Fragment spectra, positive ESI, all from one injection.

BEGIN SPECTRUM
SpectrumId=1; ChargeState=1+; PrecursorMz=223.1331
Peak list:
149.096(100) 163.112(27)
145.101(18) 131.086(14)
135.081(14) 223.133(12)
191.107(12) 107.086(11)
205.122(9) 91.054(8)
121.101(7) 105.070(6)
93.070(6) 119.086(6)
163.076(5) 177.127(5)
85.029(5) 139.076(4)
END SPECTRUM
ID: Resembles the [M+H]+ spectrum of Methyl jasmonate (CCC=CCC1C(=O)CCC1CC(=O)OC, m/z 225.1485); the precursor differs by -H2. Formula C13H18O3, [M+H]+. Treat the relationship as a lead only. It comes off at 6.4 min.
Assigned peaks: 223.133 C13H19O3+ (precursor) | 205.122 C13H17O2+ (H2O lost) | 191.107 C12H15O2+ (CH4O lost) | 163.112 C11H15O+ (C2H4O2 lost) | 163.076 C10H11O2+ (C3H8O lost) | 119.086 C9H11+ (C4H8O3 lost) | 107.086 C8H11+ (C5H8O3 lost) | 105.070 C8H9+ (C5H10O3 lost) | 93.070 C7H9+ (C6H10O3 lost) | 91.054 C7H7+ (C6H12O3 lost)

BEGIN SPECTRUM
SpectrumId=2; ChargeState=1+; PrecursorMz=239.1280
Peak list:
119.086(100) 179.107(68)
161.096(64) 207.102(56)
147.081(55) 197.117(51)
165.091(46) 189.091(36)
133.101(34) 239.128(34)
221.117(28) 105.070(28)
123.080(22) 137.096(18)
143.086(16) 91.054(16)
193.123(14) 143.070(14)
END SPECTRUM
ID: Ion C13H19O4+, likely [M+H]+ of C13H18O4; structure open. (p = 0.81). It comes off at 6.4 min.
Assigned peaks: 239.128 C13H19O4+ (precursor) | 221.117 C13H17O3+ (H2O lost) | 207.102 C12H15O3+ (CH4O lost) | 197.117 C11H17O3+ (C2H2O lost) | 193.123 C12H17O2+ (CH2O2 lost) | 189.091 C12H13O2+ (CH6O2 lost) | 179.107 C11H15O2+ (C2H4O2 lost) | 165.091 C10H13O2+ (C3H6O2 lost) | 161.096 C11H13O+ (C2H6O3 lost) | 147.081 C10H11O+ (C3H8O3 lost) | 143.086 C11H11+ (C2H8O4 lost) | 143.070 C7H11O3+ (C6H8O lost) | 137.096 C9H13O+ (C4H6O3 lost) | 123.080 C8H11O+ (C5H8O3 lost) | 119.086 C9H11+ (C4H8O4 lost) | 105.070 C8H9+ (C5H10O4 lost) | 91.054 C7H7+ (C6H12O4 lost)

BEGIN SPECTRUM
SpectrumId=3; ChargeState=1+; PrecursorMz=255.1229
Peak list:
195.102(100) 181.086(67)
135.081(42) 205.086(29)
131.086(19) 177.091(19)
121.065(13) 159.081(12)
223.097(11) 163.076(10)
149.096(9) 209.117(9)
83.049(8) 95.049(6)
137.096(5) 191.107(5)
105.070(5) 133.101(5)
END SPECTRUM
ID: Ion C13H19O5+, likely [M+H]+ of C13H18O5; structure open. (p = 0.91). It comes off at 6.4 min.
Assigned peaks: 223.097 C12H15O4+ (CH4O lost) | 209.117 C12H17O3+ (CH2O2 lost) | 205.086 C12H13O3+ (CH6O2 lost) | 195.102 C11H15O3+ (C2H4O2 lost) | 191.107 C12H15O2+ (CH2O2 + H2O lost) | 181.086 C10H13O3+ (C3H6O2 lost) | 177.091 C11H13O2+ (C2H6O3 lost) | 163.076 C10H11O2+ (C3H8O3 lost) | 159.081 C11H11O+ (C2H8O4 lost) | 137.096 C9H13O+ (C4H6O4 lost) | 135.081 C9H11O+ (C4H8O4 lost) | 121.065 C8H9O+ (C5H10O4 lost) | 105.070 C8H9+ (C5H10O5 lost) | 95.049 C6H7O+ (C7H12O4 lost) | 83.049 C5H7O+ (C8H12O4 lost)

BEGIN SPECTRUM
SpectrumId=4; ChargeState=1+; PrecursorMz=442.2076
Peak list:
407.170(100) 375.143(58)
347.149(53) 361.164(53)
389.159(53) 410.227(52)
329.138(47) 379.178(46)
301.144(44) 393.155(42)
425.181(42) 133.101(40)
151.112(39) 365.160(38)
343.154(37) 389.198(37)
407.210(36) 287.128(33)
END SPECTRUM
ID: Ion C21H32NO9+, likely [M+NH4]+ of C21H28O9; structure open. (p = 0.99). It comes off at 6.4 min.
Assigned peaks: 425.181 C21H29O9+ (NH3 lost) | 407.170 C21H27O8+ (H2O + NH3 lost) | 393.155 C20H25O8+ (CH7NO lost) | 389.159 C21H25O7+ (2 H2O + NH3 lost) | 375.143 C20H23O7+ (CH9NO2 lost) | 365.160 C19H25O7+ (C2H7NO2 lost) | 361.164 C20H25O6+ (CH7NO3 lost) | 347.149 C19H23O6+ (C2H9NO3 lost) | 343.154 C20H23O5+ (CH9NO4 lost) | 329.138 C19H21O5+ (C2H11NO4 lost) | 301.144 C18H21O4+ (C3H11NO5 lost) | 151.112 C10H15O+

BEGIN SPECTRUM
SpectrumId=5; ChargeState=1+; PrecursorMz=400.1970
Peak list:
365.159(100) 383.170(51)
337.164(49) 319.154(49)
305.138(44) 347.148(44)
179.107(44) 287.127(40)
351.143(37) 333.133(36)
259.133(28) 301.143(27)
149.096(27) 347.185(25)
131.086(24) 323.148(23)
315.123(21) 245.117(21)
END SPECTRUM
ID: Ion C19H30NO8+, likely [M+NH4]+ of C19H26O8; structure open. (p = 0.95). It comes off at 6.4 min.
Assigned peaks: 383.170 C19H27O8+ (NH3 lost) | 365.159 C19H25O7+ (H2O + NH3 lost) | 351.143 C18H23O7+ (CH7NO lost) | 337.164 C18H25O6+ (CH5NO2 lost) | 333.133 C18H21O6+ (CH9NO2 lost) | 323.148 C17H23O6+ (C2H7NO2 lost) | 319.154 C18H23O5+ (CH7NO3 lost) | 315.123 C18H19O5+ (CH11NO3 lost) | 305.138 C17H21O5+ (C2H9NO3 lost) | 301.143 C18H21O4+ (CH9NO4 lost) | 287.127 C17H19O4+ (C2H11NO4 lost) | 259.133 C16H19O3+ (C3H11NO5 lost) | 179.107 C11H15O2+

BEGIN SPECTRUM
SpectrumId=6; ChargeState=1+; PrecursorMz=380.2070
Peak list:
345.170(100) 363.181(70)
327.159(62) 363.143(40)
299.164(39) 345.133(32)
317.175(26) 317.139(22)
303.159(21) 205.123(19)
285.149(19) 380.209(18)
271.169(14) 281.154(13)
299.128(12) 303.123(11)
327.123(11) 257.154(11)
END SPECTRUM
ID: Ion C20H30NO6+, likely [M+NH4]+ of C20H26O6; structure open. (p = 0.96). It comes off at 6.4 min.
Assigned peaks: 380.209 C20H30NO6+ (precursor) | 363.181 C20H27O6+ (NH3 lost) | 345.170 C20H25O5+ (H2O + NH3 lost) | 327.159 C20H23O4+ (2 H2O + NH3 lost) | 317.175 C19H25O4+ (CH5NO2 lost) | 317.139 C18H21O5+ (C2H9NO lost) | 303.159 C18H23O4+ (C2H7NO2 lost) | 303.123 C17H19O5+ (C3H11NO lost) | 299.164 C19H23O3+ (CH7NO3 lost) | 299.128 C18H19O4+ (C2H11NO2 lost) | 285.149 C18H21O3+ (C2H9NO3 lost) | 281.154 C19H21O2+ (CH9NO4 lost) | 271.169 C18H23O2+ (C2H7NO4 lost) | 257.154 C17H21O2+ (C3H9NO4 lost) | 205.123 C13H17O2+ (C7H13NO4 lost)

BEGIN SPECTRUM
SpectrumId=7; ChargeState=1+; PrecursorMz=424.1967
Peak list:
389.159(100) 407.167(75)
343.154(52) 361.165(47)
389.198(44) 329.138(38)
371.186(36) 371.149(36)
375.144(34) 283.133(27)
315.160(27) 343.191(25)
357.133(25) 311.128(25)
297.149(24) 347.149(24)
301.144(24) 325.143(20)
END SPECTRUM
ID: Ion C21H30NO8+, likely [M+NH4]+ of C21H26O8; structure open. (p = 0.94). It comes off at 6.4 min.
Assigned peaks: 389.159 C21H25O7+ (H2O + NH3 lost) | 375.144 C20H23O7+ (CH7NO lost) | 371.149 C21H23O6+ (2 H2O + NH3 lost) | 361.165 C20H25O6+ (CH5NO2 lost) | 357.133 C20H21O6+ (CH9NO2 lost) | 347.149 C19H23O6+ (C2H7NO2 lost) | 343.154 C20H23O5+ (CH7NO3 lost) | 329.138 C19H21O5+ (C2H9NO3 lost) | 325.143 C20H21O4+ (CH9NO4 lost) | 315.160 C19H23O4+ (C2H7NO4 lost) | 311.128 C19H19O4+ (C2H11NO4 lost) | 301.144 C18H21O4+ (C3H9NO4 lost) | 297.149 C19H21O3+ (C2H9NO5 lost) | 283.133 C18H19O3+ (C3H11NO5 lost)

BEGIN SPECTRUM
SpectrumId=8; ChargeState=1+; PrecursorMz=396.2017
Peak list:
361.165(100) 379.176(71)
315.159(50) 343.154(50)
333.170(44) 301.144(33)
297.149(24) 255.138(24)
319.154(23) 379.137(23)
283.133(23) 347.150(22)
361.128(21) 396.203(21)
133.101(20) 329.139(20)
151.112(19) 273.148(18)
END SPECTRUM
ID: Ion formula C20H30NO7+; adduct and structure open. (p = 1.00). It comes off at 6.4 min.
Assigned peaks: 396.203 C20H30NO7+ (precursor) | 379.176 C20H27O7+ (NH3 lost) | 361.165 C20H25O6+ (H2O + NH3 lost) | 347.150 C19H23O6+ (CH7NO lost) | 343.154 C20H23O5+ (2 H2O + NH3 lost) | 333.170 C19H25O5+ (CH5NO2 lost) | 329.139 C19H21O5+ (CH9NO2 lost) | 319.154 C18H23O5+ (C2H7NO2 lost) | 315.159 C19H23O4+ (CH7NO3 lost) | 301.144 C18H21O4+ (C2H9NO3 lost) | 297.149 C19H21O3+ (CH9NO4 lost) | 283.133 C18H19O3+ (C2H11NO4 lost) | 273.148 C17H21O3+ (C3H9NO4 lost) | 255.138 C17H19O2+ (C3H11NO5 lost) | 151.112 C10H15O+

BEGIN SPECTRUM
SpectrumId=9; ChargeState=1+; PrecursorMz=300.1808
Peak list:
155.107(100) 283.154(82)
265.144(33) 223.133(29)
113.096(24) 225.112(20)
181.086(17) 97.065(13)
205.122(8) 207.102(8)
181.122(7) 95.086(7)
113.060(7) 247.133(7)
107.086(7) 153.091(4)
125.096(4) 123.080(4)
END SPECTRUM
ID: Ion C15H26NO5+, likely [M+NH4]+ of C15H22O5; structure open. (p = 0.99). It comes off at 6.4 min.
Assigned peaks: 283.154 C15H23O5+ (NH3 lost) | 265.144 C15H21O4+ (H2O + NH3 lost) | 247.133 C15H19O3+ (2 H2O + NH3 lost) | 225.112 C12H17O4+ (C3H9NO lost) | 223.133 C13H19O3+ (C2H7NO2 lost) | 207.102 C12H15O3+ (C3H11NO2 lost) | 205.122 C13H17O2+ (C2H9NO3 lost) | 181.122 C11H17O2+ (C4H9NO3 lost) | 181.086 C10H13O3+ (C5H13NO2 lost) | 155.107 C9H15O2+ (C6H11NO3 lost) | 153.091 C9H13O2+ (C6H13NO3 lost) | 125.096 C8H13O+ (C7H13NO4 lost) | 123.080 C8H11O+ (C7H15NO4 lost) | 113.096 C7H13O+ (C8H13NO4 lost) | 113.060 C6H9O2+ (C9H17NO3 lost) | 107.086 C8H11+ (C7H15NO5 lost) | 97.065 C6H9O+ | 95.086 C7H11+

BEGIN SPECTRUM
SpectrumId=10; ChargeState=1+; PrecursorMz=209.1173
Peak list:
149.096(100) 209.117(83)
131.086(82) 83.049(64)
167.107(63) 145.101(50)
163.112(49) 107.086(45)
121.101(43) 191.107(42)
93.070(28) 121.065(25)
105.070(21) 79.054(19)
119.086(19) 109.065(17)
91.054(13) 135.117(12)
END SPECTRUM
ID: Ion formula C12H17O3+; adduct and structure open. (p = 1.00). It comes off at 6.5 min.
Assigned peaks: 209.117 C12H17O3+ (precursor) | 191.107 C12H15O2+ (H2O lost) | 167.107 C10H15O2+ (C2H2O lost) | 163.112 C11H15O+ (CH2O2 lost) | 135.117 C10H15+ (C2H2O3 lost) | 121.065 C8H9O+ (C4H8O2 lost) | 119.086 C9H11+ (C3H6O3 lost) | 109.065 C7H9O+ (C5H8O2 lost) | 107.086 C8H11+ (C4H6O3 lost) | 105.070 C8H9+ (C4H8O3 lost) | 93.070 C7H9+ (C5H8O3 lost) | 91.054 C7H7+ (C5H10O3 lost) | 83.049 C5H7O+ (C7H10O2 lost) | 79.054 C6H7+ (C6H10O3 lost)

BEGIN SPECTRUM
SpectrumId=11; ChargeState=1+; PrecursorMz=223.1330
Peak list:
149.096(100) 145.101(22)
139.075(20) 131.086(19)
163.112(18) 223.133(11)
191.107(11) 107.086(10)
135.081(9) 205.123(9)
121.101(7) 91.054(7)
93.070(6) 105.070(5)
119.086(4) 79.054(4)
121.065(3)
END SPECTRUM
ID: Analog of Methyl jasmonate (CCC=CCC1C(=O)CCC1CC(=O)OC); mass difference -2.0157, -H2. Likely C13H18O3, observed as [M+H]+. Suggests two fewer hydrogens (one more ring or double bond). Treat the relationship as a lead only. May be an in-source fragment of scan 9. It comes off at 6.5 min.
Assigned peaks: 223.133 C13H19O3+ (precursor) | 205.123 C13H17O2+ (H2O lost) | 191.107 C12H15O2+ (CH4O lost) | 163.112 C11H15O+ (C2H4O2 lost) | 139.075 C8H11O2+ (C5H8O lost) | 121.065 C8H9O+ (C5H10O2 lost) | 119.086 C9H11+ (C4H8O3 lost) | 107.086 C8H11+ (C5H8O3 lost) | 105.070 C8H9+ (C5H10O3 lost) | 93.070 C7H9+ (C6H10O3 lost) | 91.054 C7H7+ (C6H12O3 lost) | 79.054 C6H7+ (C7H12O3 lost)

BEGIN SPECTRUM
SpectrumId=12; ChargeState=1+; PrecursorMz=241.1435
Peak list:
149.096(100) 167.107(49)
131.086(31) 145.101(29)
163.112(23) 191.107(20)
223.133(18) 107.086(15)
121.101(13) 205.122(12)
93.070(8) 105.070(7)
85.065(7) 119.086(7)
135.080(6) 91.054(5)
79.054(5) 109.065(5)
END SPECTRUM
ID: Level 3: related to the [M+H]+ ion of 12-hydroxyjasmonic acid, O=C(O)CC1CCC(=O)C1CC=CCCO, with +CH2 (+14.0157 Da). So [M+H]+ of C13H20O4. The formula is firmer than the structure. It comes off at 6.5 min.
Assigned peaks: 223.133 C13H19O3+ (H2O lost) | 205.122 C13H17O2+ (2 H2O lost) | 191.107 C12H15O2+ (CH6O2 lost) | 167.107 C10H15O2+ (C3H6O2 lost) | 163.112 C11H15O+ (C2H6O3 lost) | 135.080 C9H11O+ (C4H10O3 lost) | 119.086 C9H11+ (C4H10O4 lost) | 109.065 C7H9O+ (C6H12O3 lost) | 107.086 C8H11+ (C5H10O4 lost) | 105.070 C8H9+ (C5H12O4 lost) | 93.070 C7H9+ (C6H12O4 lost) | 91.054 C7H7+ (C6H14O4 lost) | 85.065 C5H9O+ (C8H12O3 lost) | 79.054 C6H7+ (C7H14O4 lost)

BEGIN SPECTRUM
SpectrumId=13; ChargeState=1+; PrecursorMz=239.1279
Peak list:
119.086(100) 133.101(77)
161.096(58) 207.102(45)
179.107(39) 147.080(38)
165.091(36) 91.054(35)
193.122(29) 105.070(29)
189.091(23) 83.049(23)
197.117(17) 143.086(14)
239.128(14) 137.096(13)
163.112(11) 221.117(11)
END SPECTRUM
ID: Ion formula C13H19O4+; adduct and structure open. (p = 1.00). It comes off at 6.5 min.
Assigned peaks: 239.128 C13H19O4+ (precursor) | 221.117 C13H17O3+ (H2O lost) | 207.102 C12H15O3+ (CH4O lost) | 197.117 C11H17O3+ (C2H2O lost) | 193.122 C12H17O2+ (CH2O2 lost) | 189.091 C12H13O2+ (CH6O2 lost) | 179.107 C11H15O2+ (C2H4O2 lost) | 165.091 C10H13O2+ (C3H6O2 lost) | 163.112 C11H15O+ (C2H4O3 lost) | 161.096 C11H13O+ (C2H6O3 lost) | 147.080 C10H11O+ (C3H8O3 lost) | 143.086 C11H11+ (C2H8O4 lost) | 137.096 C9H13O+ (C4H6O3 lost) | 119.086 C9H11+ (C4H8O4 lost) | 105.070 C8H9+ (C5H10O4 lost) | 91.054 C7H7+ (C6H12O4 lost) | 83.049 C5H7O+ (C8H12O3 lost)

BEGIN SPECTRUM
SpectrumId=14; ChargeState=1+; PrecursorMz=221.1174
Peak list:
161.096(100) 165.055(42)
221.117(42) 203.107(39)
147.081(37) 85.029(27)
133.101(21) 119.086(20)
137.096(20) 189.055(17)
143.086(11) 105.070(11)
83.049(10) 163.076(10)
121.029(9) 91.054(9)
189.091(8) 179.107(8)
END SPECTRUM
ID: Ion formula C13H17O3+; adduct and structure open. (p = 1.00). It comes off at 6.5 min.
Assigned peaks: 221.117 C13H17O3+ (precursor) | 203.107 C13H15O2+ (H2O lost) | 189.091 C12H13O2+ (CH4O lost) | 179.107 C11H15O2+ (C2H2O lost) | 165.055 C9H9O3+ (C4H8 lost) | 163.076 C10H11O2+ (C3H6O lost) | 161.096 C11H13O+ (C2H4O2 lost) | 147.081 C10H11O+ (C3H6O2 lost) | 143.086 C11H11+ (C2H6O3 lost) | 137.096 C9H13O+ (C4H4O2 lost) | 121.029 C7H5O2+ (C6H12O lost) | 119.086 C9H11+ (C4H6O3 lost) | 105.070 C8H9+ (C5H8O3 lost) | 91.054 C7H7+ (C6H10O3 lost) | 85.029 C4H5O2+ (C9H12O lost) | 83.049 C5H7O+ (C8H10O2 lost)

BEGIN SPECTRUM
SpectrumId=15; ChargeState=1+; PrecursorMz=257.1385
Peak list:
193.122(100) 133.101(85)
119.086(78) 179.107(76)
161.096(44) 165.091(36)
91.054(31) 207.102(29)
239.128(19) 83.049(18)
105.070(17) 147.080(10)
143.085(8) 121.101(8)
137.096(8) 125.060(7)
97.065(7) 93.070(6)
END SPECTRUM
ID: Ion C13H21O5+, likely [M+H]+ of C13H20O5; structure open. (p = 0.97). It comes off at 6.5 min.
Assigned peaks: 239.128 C13H19O4+ (H2O lost) | 207.102 C12H15O3+ (CH6O2 lost) | 193.122 C12H17O2+ (CH2O2 + H2O lost) | 179.107 C11H15O2+ (C2H6O3 lost) | 165.091 C10H13O2+ (C3H8O3 lost) | 161.096 C11H13O+ (C2H8O4 lost) | 147.080 C10H11O+ (C3H10O4 lost) | 143.085 C11H11+ (C2H10O5 lost) | 137.096 C9H13O+ (C4H8O4 lost) | 125.060 C7H9O2+ (C6H12O3 lost) | 119.086 C9H11+ (C4H10O5 lost) | 105.070 C8H9+ (C5H12O5 lost) | 97.065 C6H9O+ (C7H12O4 lost) | 93.070 C7H9+ (C6H12O5 lost) | 91.054 C7H7+ (C6H14O5 lost) | 83.049 C5H7O+ (C8H14O4 lost)

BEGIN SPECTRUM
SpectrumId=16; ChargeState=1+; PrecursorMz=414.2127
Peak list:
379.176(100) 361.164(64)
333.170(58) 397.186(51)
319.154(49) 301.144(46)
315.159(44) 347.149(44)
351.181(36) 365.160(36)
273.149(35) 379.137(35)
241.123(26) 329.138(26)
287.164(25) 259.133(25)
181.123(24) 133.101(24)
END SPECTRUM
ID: Ion C20H32NO8+, likely [M+NH4]+ of C20H28O8; structure open. (p = 0.96). It comes off at 6.5 min.
Assigned peaks: 397.186 C20H29O8+ (NH3 lost) | 379.176 C20H27O7+ (H2O + NH3 lost) | 365.160 C19H25O7+ (CH7NO lost) | 361.164 C20H25O6+ (2 H2O + NH3 lost) | 351.181 C19H27O6+ (CH5NO2 lost) | 347.149 C19H23O6+ (CH9NO2 lost) | 333.170 C19H25O5+ (CH7NO3 lost) | 329.138 C19H21O5+ (CH11NO3 lost) | 319.154 C18H23O5+ (C2H9NO3 lost) | 315.159 C19H23O4+ (CH9NO4 lost) | 301.144 C18H21O4+ (C2H11NO4 lost) | 287.164 C18H23O3+ (C2H9NO5 lost) | 273.149 C17H21O3+ (C3H11NO5 lost) | 181.123 C11H17O2+

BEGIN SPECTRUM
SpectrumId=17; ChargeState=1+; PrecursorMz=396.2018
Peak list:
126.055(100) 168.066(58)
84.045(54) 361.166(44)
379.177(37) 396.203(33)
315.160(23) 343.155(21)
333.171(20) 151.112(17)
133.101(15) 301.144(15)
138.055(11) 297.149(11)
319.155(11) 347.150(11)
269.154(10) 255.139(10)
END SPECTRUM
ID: Ion formula C20H30NO7+; adduct and structure open. (p = 1.00). It comes off at 6.5 min.
Assigned peaks: 396.203 C20H30NO7+ (precursor) | 361.166 C20H25O6+ (H2O + NH3 lost) | 347.150 C19H23O6+ (CH7NO lost) | 343.155 C20H23O5+ (2 H2O + NH3 lost) | 333.171 C19H25O5+ (CH5NO2 lost) | 319.155 C18H23O5+ (C2H7NO2 lost) | 315.160 C19H23O4+ (CH7NO3 lost) | 301.144 C18H21O4+ (C2H9NO3 lost) | 297.149 C19H21O3+ (CH9NO4 lost) | 269.154 C18H21O2+ (C2H9NO5 lost) | 255.139 C17H19O2+ (C3H11NO5 lost) | 168.066 C8H10NO3+ | 151.112 C10H15O+

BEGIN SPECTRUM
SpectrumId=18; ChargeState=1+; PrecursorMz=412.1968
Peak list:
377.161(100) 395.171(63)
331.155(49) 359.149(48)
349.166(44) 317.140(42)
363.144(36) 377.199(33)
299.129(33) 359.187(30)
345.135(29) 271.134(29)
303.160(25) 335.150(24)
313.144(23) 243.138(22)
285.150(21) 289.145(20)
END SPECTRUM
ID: Ion C20H30NO8+, likely [M+NH4]+ of C20H26O8; structure open. (p = 0.99). It comes off at 6.5 min.
Assigned peaks: 395.171 C20H27O8+ (NH3 lost) | 377.161 C20H25O7+ (H2O + NH3 lost) | 363.144 C19H23O7+ (CH7NO lost) | 359.149 C20H23O6+ (2 H2O + NH3 lost) | 349.166 C19H25O6+ (CH5NO2 lost) | 345.135 C19H21O6+ (CH9NO2 lost) | 335.150 C18H23O6+ (C2H7NO2 lost) | 331.155 C19H23O5+ (CH7NO3 lost) | 317.140 C18H21O5+ (C2H9NO3 lost) | 313.144 C19H21O4+ (CH9NO4 lost) | 299.129 C18H19O4+ (C2H11NO4 lost) | 289.145 C17H21O4+ (C3H9NO4 lost) | 285.150 C18H21O3+ (C2H9NO5 lost) | 271.134 C17H19O3+ (C3H11NO5 lost) | 243.138 C16H19O2+ (C4H11NO6 lost)

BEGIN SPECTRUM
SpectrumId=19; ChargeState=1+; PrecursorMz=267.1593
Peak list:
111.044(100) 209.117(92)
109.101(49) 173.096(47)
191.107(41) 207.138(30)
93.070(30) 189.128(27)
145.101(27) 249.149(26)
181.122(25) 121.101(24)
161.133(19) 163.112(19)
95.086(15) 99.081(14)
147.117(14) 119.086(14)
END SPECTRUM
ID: Ion formula C15H23O4+; adduct and structure open. (p = 1.00). It comes off at 6.5 min.
Assigned peaks: 249.149 C15H21O3+ (H2O lost) | 209.117 C12H17O3+ (C3H6O lost) | 207.138 C13H19O2+ (C2H4O2 lost) | 191.107 C12H15O2+ (C3H8O2 lost) | 189.128 C13H17O+ (C2H6O3 lost) | 181.122 C11H17O2+ (C4H6O2 lost) | 173.096 C12H13O+ (C3H10O3 lost) | 163.112 C11H15O+ (C4H8O3 lost) | 161.133 C12H17+ (C3H6O4 lost) | 147.117 C11H15+ (C4H8O4 lost) | 119.086 C9H11+ (C6H12O4 lost) | 111.044 C6H7O2+ (C9H16O2 lost) | 109.101 C8H13+ (C7H10O4 lost) | 99.081 C6H11O+ (C9H12O3 lost) | 95.086 C7H11+ (C8H12O4 lost) | 93.070 C7H9+ (C8H14O4 lost)

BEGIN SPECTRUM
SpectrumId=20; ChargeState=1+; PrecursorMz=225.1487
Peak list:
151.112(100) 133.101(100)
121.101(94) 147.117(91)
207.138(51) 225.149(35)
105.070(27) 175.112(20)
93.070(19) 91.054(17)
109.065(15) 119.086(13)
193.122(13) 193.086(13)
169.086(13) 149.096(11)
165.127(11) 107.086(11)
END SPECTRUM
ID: Ion C13H21O3+, likely [M+H]+ of C13H20O3; structure open. (p = 0.95). It comes off at 6.5 min.
Chance of each structure for C13H20O3 [M+H]+: Methyl jasmonate, CCC=CCC1C(=O)CCC1CC(=O)OC 0.22 | something else 0.78
Assigned peaks: 225.149 C13H21O3+ (precursor) | 207.138 C13H19O2+ (H2O lost) | 193.122 C12H17O2+ (CH4O lost) | 175.112 C12H15O+ (CH6O2 lost) | 169.086 C9H13O3+ (C4H8 lost) | 165.127 C11H17O+ (C2H4O2 lost) | 151.112 C10H15O+ (C3H6O2 lost) | 147.117 C11H15+ (C2H6O3 lost) | 119.086 C9H11+ (C4H10O3 lost) | 109.065 C7H9O+ (C6H12O2 lost) | 107.086 C8H11+ (C5H10O3 lost) | 105.070 C8H9+ (C5H12O3 lost) | 93.070 C7H9+ (C6H12O3 lost) | 91.054 C7H7+ (C6H14O3 lost)

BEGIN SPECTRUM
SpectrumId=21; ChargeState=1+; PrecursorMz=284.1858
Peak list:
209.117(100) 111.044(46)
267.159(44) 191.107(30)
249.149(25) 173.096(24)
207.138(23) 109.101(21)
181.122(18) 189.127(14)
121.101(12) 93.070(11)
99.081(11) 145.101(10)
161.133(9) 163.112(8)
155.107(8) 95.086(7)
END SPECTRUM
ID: Ion C15H26NO4+, likely [M+NH4]+ of C15H22O4; structure open. (p = 1.00). It comes off at 6.6 min.
Assigned peaks: 267.159 C15H23O4+ (NH3 lost) | 249.149 C15H21O3+ (H2O + NH3 lost) | 209.117 C12H17O3+ (C3H9NO lost) | 207.138 C13H19O2+ (C2H7NO2 lost) | 191.107 C12H15O2+ (C3H11NO2 lost) | 189.127 C13H17O+ (C2H9NO3 lost) | 181.122 C11H17O2+ (C4H9NO2 lost) | 173.096 C12H13O+ (C3H13NO3 lost) | 163.112 C11H15O+ (C4H11NO3 lost) | 161.133 C12H17+ (C3H9NO4 lost) | 155.107 C9H15O2+ (C6H11NO2 lost) | 111.044 C6H7O2+ (C9H19NO2 lost) | 109.101 C8H13+ (C7H13NO4 lost) | 99.081 C6H11O+ (C9H15NO3 lost) | 95.086 C7H11+ (C8H15NO4 lost) | 93.070 C7H9+ (C8H17NO4 lost)

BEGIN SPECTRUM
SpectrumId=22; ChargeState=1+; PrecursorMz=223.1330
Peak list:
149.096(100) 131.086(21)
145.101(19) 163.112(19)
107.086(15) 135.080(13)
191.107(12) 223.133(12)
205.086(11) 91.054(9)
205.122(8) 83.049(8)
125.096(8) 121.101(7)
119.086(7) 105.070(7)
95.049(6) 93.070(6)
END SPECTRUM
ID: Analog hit: Methyl jasmonate | CCC=CCC1C(=O)CCC1CC(=O)OC | [M+H]+ | delta -2.0157 | -H2. That gives C13H18O3 ([M+H]+). The scaffold is a hypothesis. It comes off at 6.6 min.
Assigned peaks: 223.133 C13H19O3+ (precursor) | 205.122 C13H17O2+ (H2O lost) | 191.107 C12H15O2+ (CH4O lost) | 163.112 C11H15O+ (C2H4O2 lost) | 119.086 C9H11+ (C4H8O3 lost) | 107.086 C8H11+ (C5H8O3 lost) | 105.070 C8H9+ (C5H10O3 lost) | 95.049 C6H7O+ (C7H12O2 lost) | 93.070 C7H9+ (C6H10O3 lost) | 91.054 C7H7+ (C6H12O3 lost) | 83.049 C5H7O+ (C8H12O2 lost)

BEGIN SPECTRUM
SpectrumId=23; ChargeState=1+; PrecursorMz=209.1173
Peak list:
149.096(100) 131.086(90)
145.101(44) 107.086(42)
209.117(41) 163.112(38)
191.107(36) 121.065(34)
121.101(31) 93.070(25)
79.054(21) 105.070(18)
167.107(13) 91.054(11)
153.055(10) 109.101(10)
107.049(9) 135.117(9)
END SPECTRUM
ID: Ion formula C12H17O3+; adduct and structure open. (p = 1.00). It comes off at 6.6 min.
Assigned peaks: 209.117 C12H17O3+ (precursor) | 191.107 C12H15O2+ (H2O lost) | 167.107 C10H15O2+ (C2H2O lost) | 163.112 C11H15O+ (CH2O2 lost) | 153.055 C8H9O3+ (C4H8 lost) | 135.117 C10H15+ (C2H2O3 lost) | 121.065 C8H9O+ (C4H8O2 lost) | 109.101 C8H13+ (C4H4O3 lost) | 107.086 C8H11+ (C4H6O3 lost) | 107.049 C7H7O+ (C5H10O2 lost) | 105.070 C8H9+ (C4H8O3 lost) | 93.070 C7H9+ (C5H8O3 lost) | 91.054 C7H7+ (C5H10O3 lost) | 79.054 C6H7+ (C6H10O3 lost)

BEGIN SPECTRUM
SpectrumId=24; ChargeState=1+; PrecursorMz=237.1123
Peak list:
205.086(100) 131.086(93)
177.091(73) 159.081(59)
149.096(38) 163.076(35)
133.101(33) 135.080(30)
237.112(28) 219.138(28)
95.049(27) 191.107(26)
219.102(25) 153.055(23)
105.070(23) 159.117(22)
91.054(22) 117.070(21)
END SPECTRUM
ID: Ion formula C13H17O4+; adduct and structure open. (p = 1.00). It comes off at 6.6 min.
Assigned peaks: 237.112 C13H17O4+ (precursor) | 219.102 C13H15O3+ (H2O lost) | 205.086 C12H13O3+ (CH4O lost) | 191.107 C12H15O2+ (CH2O2 lost) | 177.091 C11H13O2+ (C2H4O2 lost) | 163.076 C10H11O2+ (C3H6O2 lost) | 159.117 C12H15+ (CH2O4 lost) | 159.081 C11H11O+ (C2H6O3 lost) | 153.055 C8H9O3+ (C5H8O lost) | 135.080 C9H11O+ (C4H6O3 lost) | 117.070 C9H9+ (C4H8O4 lost) | 105.070 C8H9+ (C5H8O4 lost) | 95.049 C6H7O+ (C7H10O3 lost) | 91.054 C7H7+ (C6H10O4 lost)

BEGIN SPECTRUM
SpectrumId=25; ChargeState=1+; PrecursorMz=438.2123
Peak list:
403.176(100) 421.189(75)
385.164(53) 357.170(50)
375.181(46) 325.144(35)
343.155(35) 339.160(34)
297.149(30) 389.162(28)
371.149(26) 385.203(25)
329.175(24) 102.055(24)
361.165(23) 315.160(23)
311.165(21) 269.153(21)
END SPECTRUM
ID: Ion formula C22H32NO8+; adduct and structure open. (p = 1.00). It comes off at 6.6 min.
Assigned peaks: 403.176 C22H27O7+ (H2O + NH3 lost) | 385.164 C22H25O6+ (2 H2O + NH3 lost) | 375.181 C21H27O6+ (CH5NO2 lost) | 371.149 C21H23O6+ (CH9NO2 lost) | 361.165 C20H25O6+ (C2H7NO2 lost) | 357.170 C21H25O5+ (CH7NO3 lost) | 343.155 C20H23O5+ (C2H9NO3 lost) | 339.160 C21H23O4+ (CH9NO4 lost) | 329.175 C20H25O4+ (C2H7NO4 lost) | 325.144 C20H21O4+ (C2H11NO4 lost) | 315.160 C19H23O4+ (C3H9NO4 lost) | 311.165 C20H23O3+ (C2H9NO5 lost) | 297.149 C19H21O3+ (C3H11NO5 lost) | 269.153 C18H21O2+ (C4H11NO6 lost)

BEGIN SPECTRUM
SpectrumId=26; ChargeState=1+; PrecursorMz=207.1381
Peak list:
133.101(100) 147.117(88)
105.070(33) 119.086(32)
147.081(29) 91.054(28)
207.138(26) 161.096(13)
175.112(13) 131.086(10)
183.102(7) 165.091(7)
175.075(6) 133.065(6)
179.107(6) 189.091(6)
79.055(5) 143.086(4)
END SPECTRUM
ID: Ion formula C13H19O2+; adduct and structure open. (p = 1.00) Co-elutes with scan 20, which gives this ion as a fragment: possibly formed in the source. It comes off at 6.6 min.
Assigned peaks: 207.138 C13H19O2+ (precursor) | 179.107 C11H15O2+ (C2H4 lost) | 175.112 C12H15O+ (CH4O lost) | 165.091 C10H13O2+ (C3H6 lost) | 161.096 C11H13O+ (C2H6O lost) | 147.117 C11H15+ (C2H4O2 lost) | 147.081 C10H11O+ (C3H8O lost) | 143.086 C11H11+ (C2H8O2 lost) | 133.065 C9H9O+ (C4H10O lost) | 119.086 C9H11+ (C4H8O2 lost) | 105.070 C8H9+ (C5H10O2 lost) | 91.054 C7H7+ (C6H12O2 lost) | 79.055 C6H7+ (C7H12O2 lost)

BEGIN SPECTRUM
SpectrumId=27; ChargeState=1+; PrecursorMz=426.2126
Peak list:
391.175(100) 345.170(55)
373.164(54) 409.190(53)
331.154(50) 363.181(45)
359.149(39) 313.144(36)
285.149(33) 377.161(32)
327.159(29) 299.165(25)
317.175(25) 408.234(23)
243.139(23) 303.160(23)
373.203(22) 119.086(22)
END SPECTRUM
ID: Ion C21H32NO8+, likely [M+NH4]+ of C21H28O8; structure open. (p = 0.93). It comes off at 6.6 min.
Assigned peaks: 391.175 C21H27O7+ (H2O + NH3 lost) | 373.164 C21H25O6+ (2 H2O + NH3 lost) | 363.181 C20H27O6+ (CH5NO2 lost) | 359.149 C20H23O6+ (CH9NO2 lost) | 345.170 C20H25O5+ (CH7NO3 lost) | 331.154 C19H23O5+ (C2H9NO3 lost) | 327.159 C20H23O4+ (CH9NO4 lost) | 317.175 C19H25O4+ (C2H7NO4 lost) | 313.144 C19H21O4+ (C2H11NO4 lost) | 303.160 C18H23O4+ (C3H9NO4 lost) | 299.165 C19H23O3+ (C2H9NO5 lost) | 285.149 C18H21O3+ (C3H11NO5 lost) | 243.139 C16H19O2+ (C5H13NO6 lost) | 119.086 C9H11+

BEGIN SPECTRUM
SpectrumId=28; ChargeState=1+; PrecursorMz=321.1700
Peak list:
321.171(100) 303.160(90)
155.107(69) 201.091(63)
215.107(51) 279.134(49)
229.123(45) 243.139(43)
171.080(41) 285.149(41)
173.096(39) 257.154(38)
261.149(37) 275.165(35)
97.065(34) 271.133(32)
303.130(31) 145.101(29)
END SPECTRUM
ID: Ion formula C18H25O5+; adduct and structure open. (p = 1.00). It comes off at 6.6 min.
Assigned peaks: 321.171 C18H25O5+ (precursor) | 303.160 C18H23O4+ (H2O lost) | 285.149 C18H21O3+ (2 H2O lost) | 275.165 C17H23O3+ (CH2O2 lost) | 271.133 C17H19O3+ (CH6O2 lost) | 261.149 C16H21O3+ (C2H4O2 lost) | 257.154 C17H21O2+ (CH2O2 + H2O lost) | 243.139 C16H19O2+ (C2H6O3 lost) | 229.123 C15H17O2+ (C3H8O3 lost) | 215.107 C14H15O2+ (C4H10O3 lost) | 201.091 C13H13O2+ (C5H12O3 lost) | 173.096 C12H13O+ (C6H12O4 lost) | 171.080 C12H11O+ (C6H14O4 lost) | 155.107 C9H15O2+ (C9H10O3 lost) | 97.065 C6H9O+

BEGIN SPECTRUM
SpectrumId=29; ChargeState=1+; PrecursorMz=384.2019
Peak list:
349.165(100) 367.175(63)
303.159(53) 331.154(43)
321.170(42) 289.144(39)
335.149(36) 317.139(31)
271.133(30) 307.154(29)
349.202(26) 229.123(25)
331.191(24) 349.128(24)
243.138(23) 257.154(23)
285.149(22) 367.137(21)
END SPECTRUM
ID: Ion C19H30NO7+, likely [M+NH4]+ of C19H26O7; structure open. (p = 0.98). It comes off at 6.6 min.
Assigned peaks: 367.175 C19H27O7+ (NH3 lost) | 349.165 C19H25O6+ (H2O + NH3 lost) | 335.149 C18H23O6+ (CH7NO lost) | 331.154 C19H23O5+ (2 H2O + NH3 lost) | 321.170 C18H25O5+ (CH5NO2 lost) | 317.139 C18H21O5+ (CH9NO2 lost) | 307.154 C17H23O5+ (C2H7NO2 lost) | 303.159 C18H23O4+ (CH7NO3 lost) | 289.144 C17H21O4+ (C2H9NO3 lost) | 285.149 C18H21O3+ (CH9NO4 lost) | 271.133 C17H19O3+ (C2H11NO4 lost) | 257.154 C17H21O2+ (C2H9NO5 lost) | 243.138 C16H19O2+ (C3H11NO5 lost)

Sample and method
Source given for the study: Ocean Environmental Samples
Instrument: Q Exactive
Setting: ocean, CCE P2107 cruise
Method: Q Exactive
Title: 220420 CCEP2107JA EnvMetabOrbi
MassIVE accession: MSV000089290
